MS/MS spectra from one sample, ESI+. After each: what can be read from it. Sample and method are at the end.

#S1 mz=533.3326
Low, below 5%: m/z 87.0435,89.0591,107.0847
Mid, 5-30%: m/z 155.0457 [C4H12O4P+],211.1080 [C8H20O4P+],267.1703 [C12H28O4P+]
High, above 30% of base peak: m/z 98.9835 [H4O4P+]
The ion is C24H55O8P2+. Likely class: Organic phosphoric acids and derivatives. It comes off at 606 s.
Possible structures for C12H27O4P [2M+H]+ (probability): Tributyl phosphate, CCCCOP(=O)(OCCCC)OCCCC: 30%; Triisobutyl phosphate, CC(C)COP(=O)(OCC(C)C)OCC(C)C: 9%; not listed: 61%

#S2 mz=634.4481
Low, below 5%: m/z 121.0639 [C8H9O+],149.0952 [C10H13O+],175.0956 [C8H15O4+],221.1369 [C10H21O5+],247.2038 [C17H27O+],253.1416,273.2194 [C19H29O+],335.2557 [C21H35O3+]
Mid, 5-30%: m/z 85.1007 [C6H13+],87.0435 [C4H7O2+],131.0694 [C6H11O3+],147.0794 [C10H11O+],177.1109 [C8H17O4+],209.1158 [C12H17O3+]
High, above 30% of base peak: m/z 89.0591 [C4H9O2+],133.0850 [C6H13O3+]
Level 3: C33H60O10 | [M+NH4]+ | Nonoxynol-9 or isomer | C(CCCCCCC)Cc1ccc(OCCOCCOCCOCCOCCOCCOCCOCCOCCO)cc1. (Phenol ethers). It comes off at 607 s.

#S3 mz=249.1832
Low, below 5%: m/z 79.0539,133.1002,160.1236
Mid, 5-30%: m/z 118.0768,133.0638 [C9H9O+ loss of C7H16O],150.0666 [C9H10O2+•],176.1183 [C12H16O+•],249.1833 [C16H25O2+ (precursor)]
High, above 30% of base peak: m/z 161.0950 [C11H13O+ loss of C5H12O]
The ion is C16H25O2+. It comes off at 607 s.

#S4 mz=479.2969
Mid, 5-30%: m/z 81.0694 [C6H9+],85.0643 [C5H9O+],93.0692 [C7H9+],95.0485 [C6H7O+],95.0849 [C7H11+],105.0691 [C8H9+],107.0847 [C8H11+],109.0640 [C7H9O+],119.0846 [C9H11+],121.1003 [C9H13+],123.1159 [C9H15+],133.0638 [C9H9O+],133.1001 [C10H13+],135.0794 [C9H11O+],135.1158 [C10H15+],145.0637 [C10H9O+],147.0793 [C10H11O+],151.0744 [C9H11O2+],151.1106 [C10H15O+],159.1157 [C12H15+],177.1624 [C13H21+],187.1104 [C13H15O+],201.1259 [C14H17O+],205.1209 [C13H17O2+],211.1102 [C15H15O+],229.1208 [C15H17O2+],247.1311 [C15H19O3+],285.1830 [C19H25O2+ loss of C8H18O5],303.1933 [C19H27O3+ loss of C8H16O4],393.2245 [C22H33O6+ loss of C5H10O],461.2865 [C27H41O6+ loss of H2O],479.2947 [C27H43O7+ (precursor)]
High, above 30% of base peak: m/z 83.0487 [C5H7O+],109.1004 [C8H13+],145.1001 [C11H13+],193.1573 [C13H21O+]
The ion is C27H43O7+. It comes off at 607 s.

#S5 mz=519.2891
Low, below 5%: m/z 89.0591,113.0201 [C3H6NaO3+],133.0850,151.0722 [C7H12NaO2+],167.1032,259.1651 [C15H24NaO2+],265.1028 [C12H18NaO5+],277.1758,285.1442 [C16H22NaO3+],291.1182 [C14H20NaO5+],308.1838,325.1749 [C19H26NaO3+ loss of C8H18O5],367.2582 [C23H36NaO2+ loss of C4H8O6],371.2054,375.1750 [C19H28NaO6+ loss of C8H16O2],393.2373,411.2476 [C24H36NaO4+ loss of C3H8O4],415.2058 [C22H32NaO6+ loss of C5H12O2],483.2667
Mid, 5-30%: m/z 303.1546 [C16H24NaO4+],393.1867 [C19H30NaO7+ loss of C8H14O],429.2582 [C24H38NaO5+ loss of C3H6O3],501.2785 [C27H42NaO7+ loss of H2O]
High, above 30% of base peak: m/z 519.2891 [C27H44NaO8+ (precursor)]
C27H44NaO8+; most likely C27H44O8 as [M+Na]+. No structure assigned. It comes off at 608 s.

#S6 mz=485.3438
Low, below 5%: m/z 87.0435 [C4H7O2+],121.0639,247.2039,253.1414
Mid, 5-30%: m/z 85.1007 [C6H13+],147.0793 [C10H11O+],177.1109,209.1159 [C12H17O3+]
High, above 30% of base peak: m/z 89.0591,133.0850
The ion is C27H49O7+. It comes off at 608 s.

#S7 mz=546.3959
Low, below 5%: m/z 121.0639 [C8H9O+],131.0694,149.0952,163.1106,221.1369,247.2040,253.1417 [C14H21O4+],273.2193,291.2298,379.2816
Mid, 5-30%: m/z 85.1007 [C6H13+],87.0435 [C4H7O2+],147.0794 [C10H11O+],177.1109,209.1158 [C12H17O3+],335.2559
High, above 30% of base peak: m/z 89.0591,133.0850
C29H56NO8+; most likely C29H52O8 as [M+NH4]+. No structure assigned. Likely class: Benzene and substituted derivatives. It comes off at 609 s.
Possible structures for C29H52O8 [M+NH4]+ (probability): CCCCCCC(C)(C)c1ccc(OCCOCCOCCOCCOCCOCCOCCO)cc1: 31%; CCCCCCCCCc1ccc(OCCOCCOCCOCCOCCOCCOCCO)cc1: 23%; not listed: 46%

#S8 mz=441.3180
Low, below 5%: m/z 87.0435,121.0639
Mid, 5-30%: m/z 85.1007 [C6H13+],147.0794 [C10H11O+],177.1110,209.1158 [C12H17O3+]
High, above 30% of base peak: m/z 89.0592,133.0850
C25H45O6+; most likely C25H44O6 as [M+H]+. No structure assigned. Likely class: Phenol ethers. It comes off at 609 s.
Possible structures for C25H44O6 [M+H]+ (probability): CCCCCCCCCc1ccc(OCCOCCOCCOCCOCCO)cc1: 47%; CCCCCCCCCc1ccccc1OCCOCCOCCOCCOCCO: 4%; not listed: 49%

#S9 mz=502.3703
Low, below 5%: m/z 127.1472,149.0951,165.0898,191.1055,247.2036 [C17H27O+],273.2193,297.1677,379.2822
Mid, 5-30%: m/z 85.1007 [C6H13+],87.0435 [C4H7O2+],121.0639 [C8H9O+],147.0794 [C10H11O+],163.1105 [C11H15O+],177.1109,253.1418 [C14H21O4+],291.2298,335.2558
High, above 30% of base peak: m/z 89.0591,133.0850,209.1158 [C12H17O3+]
C27H52NO7+; most likely C27H48O7 as [M+NH4]+. No structure assigned. Likely class: Benzene and substituted derivatives. It comes off at 611 s.
Possible structures for C27H48O7 [M+NH4]+ (probability): CCCCCCC(C)(C)c1ccc(OCCOCCOCCOCCOCCOCCO)cc1: 19%; CCCCCCCCCc1ccc(OCCOCCOCCOCCOCCOCCO)cc1: 11%; not listed: 70%

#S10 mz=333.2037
Mid, 5-30%: m/z 81.0695 [C6H9+],93.0693 [C7H9+],95.0849 [C7H11+],105.0692 [C8H9+],107.0848 [C8H11+],119.0848 [C9H11+],121.1003 [C9H13+],123.1161 [C9H15+],125.1317,133.1002 [C10H13+],135.0794,135.1159 [C10H15+ loss of C10H14O4],145.1002 [C11H13+ loss of C9H16O4],147.1159 [C11H15+ loss of C9H14O4],157.1001 [C12H13+ loss of C8H16O4],159.1158 [C12H15+ loss of C8H14O4],161.0948 [C11H13O+ loss of C9H16O3],161.1314 [C12H17+ loss of C8H12O4],163.0742 [C10H11O2+ loss of C10H18O2],171.1157 [C13H15+ loss of C7H14O4],185.1314 [C14H17+ loss of C6H12O4],191.0691,203.1053 [C13H15O2+ loss of C7H14O2],213.0901,213.1259 [C15H17O+ loss of C5H12O3],217.1212 [C14H17O2+ loss of C6H12O2],259.1315 [C16H19O3+ loss of C4H10O],269.1883 [C19H25O+ loss of CH2O2 + H2O],287.1991 [C19H27O2+ loss of CH2O2],333.2030 [C20H29O4+ (precursor)]
High, above 30% of base peak: m/z 83.0851 [C6H11+],109.1005 [C8H13+],245.1156 [C15H17O3+ loss of C5H12O],273.1471,297.1832 [C20H25O2+ loss of 2 H2O],315.1938 [C20H27O3+ loss of H2O]
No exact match. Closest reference: 12,15-dihydroxy-7-methyl-8-oxabicyclo[11.3.0]hexadeca-2,10-dien-9-one, CC1CCCC=CC2CC(O)CC2C(O)C=CC(=O)O1 ([M+H-H2O]+ 263.1642), shifted by +70.0419 (+C4H6O). Ion formula C20H29O4+. The link is tentative. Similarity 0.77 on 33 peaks. It comes off at 611 s.

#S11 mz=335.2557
Low, below 5%: m/z 81.0695,91.0536 [C7H7+],93.0692,95.0849 [C7H11+],105.0692,107.0849 [C8H11+],109.1004 [C8H13+],121.1004,123.0796,123.1158,127.1472,133.1002,135.1155,147.1157,149.0224,163.0745 [C10H11O2+ loss of C11H24O],165.0900 [C10H13O2+ loss of C11H22O],191.1416,247.1680,247.2041,273.2196,317.2082
Mid, 5-30%: m/z 87.0435 [C4H7O2+],89.0591,119.0484 [C8H7O+],119.0847 [C9H11+],135.0796 [C9H11O+],149.0951 [C10H13O+ loss of C11H22O2],163.1107 [C11H15O+ loss of C10H20O2],191.1053 [C12H15O2+ loss of C9H20O],335.2560 [C21H35O3+ (precursor)]
High, above 30% of base peak: m/z 85.1007 [C6H13+],121.0640 [C8H9O+],147.0795 [C10H11O+ loss of C11H24O2],209.1159 [C12H17O3+ loss of C9H18]
The ion is C21H35O3+. Possibly an in-source product of S9. It comes off at 612 s.

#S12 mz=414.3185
Low, below 5%: m/z 119.0483,119.0847,127.1472 [C9H19+],135.0794,163.0742,273.2195
Mid, 5-30%: m/z 87.0435 [C4H7O2+],89.0591,121.0639 [C8H9O+],133.0849,149.0950 [C10H13O+],163.1106 [C11H15O+],165.0899 [C10H13O2+],191.1052 [C12H15O2+],247.2039
High, above 30% of base peak: m/z 85.1007 [C6H13+],147.0794 [C10H11O+],209.1158 [C12H17O3+],291.2297,335.2558 [C21H35O3+ loss of C2H9NO2]
C23H44NO5+; most likely C23H40O5 as [M+NH4]+. No structure assigned. It comes off at 612 s.

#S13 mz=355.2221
Low, below 5%: m/z 95.0848,109.1004,142.1216
Mid, 5-30%: m/z 83.0851 [C6H11+],98.9835 [H4O4P+],124.9989,143.0094 [C2H8O5P+],255.1338 [C10H24O5P+ loss of C6H12O],299.1598 [C12H28O6P+ loss of C4H8],355.2226 [C16H36O6P+ (precursor)]
High, above 30% of base peak: m/z 101.0954 [C6H13O+],199.0716 [C6H16O5P+ loss of C10H20O]
Level 3: related to the [M+H]+ ion of Bis(2-butoxyethyl) hydrogen phosphate, CCCCOCCOP(=O)(O)OCCOCCCC, with +C4H8 (+56.0626 Da). Likely C16H35O6P, observed as [M+H]+. Treat the relationship as a lead only. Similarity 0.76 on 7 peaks. It comes off at 613 s.

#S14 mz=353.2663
Low, below 5%: m/z 83.0851 [C6H11+],91.0536,105.0691,116.0522,123.0796,123.1160,133.1002 [C10H13+],135.1157 [C10H15+],145.1002,147.1157 [C11H15+],149.0221,161.0952,163.0740
Mid, 5-30%: m/z 81.0694 [C6H9+],87.0435 [C4H7O2+],89.0592,93.0693 [C7H9+],95.0849 [C7H11+],107.0848 [C8H11+],109.1004 [C8H13+],119.0483 [C8H7O+],119.0847 [C9H11+],121.1003 [C9H13+],127.1472 [C9H19+],135.0795 [C9H11O+],149.0951 [C10H13O+],163.1107 [C11H15O+ loss of C10H22O3],165.0900 [C10H13O2+ loss of C11H24O2],191.1053 [C12H15O2+ loss of C9H22O2],247.2040 [C17H27O+ loss of C4H10O3],291.2303 [C19H31O2+ loss of C2H6O2],335.2573
High, above 30% of base peak: m/z 85.1007 [C6H13+],121.0639 [C8H9O+],147.0794 [C10H11O+],209.1158 [C12H17O3+ loss of C9H20O]
Best ion formula, uncertain: C21H37O4+. It comes off at 614 s.

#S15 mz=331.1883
Low, below 5%: m/z 76.0390,81.0695 [C6H9+],83.0851,93.0692,95.0484,95.0849 [C7H11+],105.0692,107.0848 [C8H11+],109.0640,119.0848,121.0641,123.1160,133.1001,135.0795,145.1002,147.1159,151.0744,159.1158,163.0742,171.1158,173.0950,173.1313,187.1105,189.1259,213.1260,215.1054,229.1571 [C16H21O+ loss of C4H6O3],313.2141
Mid, 5-30%: m/z 109.1004 [C8H13+],121.1003 [C9H13+],149.0950 [C10H13O+ loss of C10H14O3],177.0898 [C11H13O2+ loss of C9H14O2],191.1053 [C12H15O2+ loss of C8H12O2],331.1868 [C20H27O4+ (precursor)]
High, above 30% of base peak: m/z 149.0587 [C9H9O2+ loss of C11H18O2],271.1674 [C18H23O2+ loss of C2H4O2]
The ion is C20H27O4+. It comes off at 616 s.

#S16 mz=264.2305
Low, below 5%: m/z 79.0540,83.0851 [C6H11+ loss of C11H19NO],86.0595 [C4H8NO+ loss of C13H22],93.0693 [C7H9+ loss of C10H21NO],97.1006 [C7H13+ loss of C10H17NO],98.0958 [C6H12N+ loss of C11H18O],100.0752,107.0847 [C8H11+ loss of C9H19NO],121.1003 [C9H13+ loss of C8H17NO],125.1318,135.1006,142.1216,154.1215,163.1469 [C12H19+ loss of C5H11NO],168.1372 [C10H18NO+ loss of C7H12],170.1532,179.1785,182.1530 [C11H20NO+ loss of C6H10],184.1680 [C11H22NO+ loss of C6H8],191.1783 [C14H23+ loss of C3H7NO],208.1400,208.1681,222.2199,223.1679,246.1910
Mid, 5-30%: m/z 81.0695 [C6H9+ loss of C11H21NO],95.0849 [C7H11+ loss of C10H19NO],109.1005 [C8H13+ loss of C9H17NO],123.1159 [C9H15+ loss of C8H15NO],128.1061 [C7H14NO+ loss of C10H16],135.1159 [C10H15+ loss of C7H15NO],137.1316 [C10H17+ loss of C7H13NO],140.1060 [C8H14NO+ loss of C9H16],149.1315 [C11H17+ loss of C6H13NO],205.1938 [C15H25+ loss of C2H5NO]
High, above 30% of base peak: m/z 264.2304 [C17H30NO+ (precursor)]
C17H30NO+; most likely C17H29NO as [M+H]+. No structure assigned. Likely class: Prenol lipids. It comes off at 617 s.
Possible structures for C17H29NO [M+H]+ (probability): N-[(2E,6E)-3,7,11-trimethyldodeca-2,6,10-trienyl]acetamide, CC(=O)NCC=C(C)CCC=C(C)CCC=C(C)C: 41%; not listed: 59%

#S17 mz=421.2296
Low, below 5%: m/z 120.9652,141.0875 [C6H14NaO2+]
Mid, 5-30%: m/z 203.0428 [C6H13NaO4P+],221.0535 [C6H15NaO5P+]
High, above 30% of base peak: m/z 146.9807 [C2H5NaO4P+],321.1416 [C12H27NaO6P+ loss of C6H12O],421.2298 [C18H39NaO7P+ (precursor)]
The ion is C18H39NaO7P+. Likely class: Organic phosphoric acids and derivatives. It comes off at 617 s.

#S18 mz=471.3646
Mid, 5-30%: m/z 79.0539 [C6H7+],83.0851 [C6H11+],85.0643 [C5H9O+],89.0592,97.1006 [C7H13+],105.0692 [C8H9+],119.0847 [C9H11+],121.0640 [C8H9O+],123.1160 [C9H15+],131.0845 [C10H11+],145.1002 [C11H13+],159.1158 [C12H15+],171.1157 [C13H15+],173.1314 [C13H17+],175.1469 [C13H19+],221.1886 [C15H25O+],381.3134 [C27H41O+ loss of H10O5]
High, above 30% of base peak: m/z 81.0695 [C6H9+],93.0693 [C7H9+],95.0849 [C7H11+],99.0798 [C6H11O+],107.0848 [C8H11+],109.1005 [C8H13+],121.1003 [C9H13+],125.0952 [C8H13O+],133.1002 [C10H13+],135.1159 [C10H15+],147.1158 [C11H15+],149.1315 [C11H17+],161.1315 [C12H17+],203.1781 [C15H23+],239.1991 [C15H27O2+],399.3232 [C27H43O2+ loss of H8O4],417.3335 [C27H45O3+ loss of 3 H2O],435.3441 [C27H47O4+ loss of 2 H2O],471.3577
C27H51O6+; most likely C27H50O6 as [M+H]+. No structure assigned. It comes off at 617 s.

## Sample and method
Source given for the study: environmental samples
Instrument: Q Exactive
Preparation in this study: PPL solid-phase extraction of seawater and aerosol samples, methanol elution, LC-MS on Q Exactive.
Time: bloom 3
Extract: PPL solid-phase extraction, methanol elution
Title: IIN - MART2018 Sea Spray Aerosol
MassIVE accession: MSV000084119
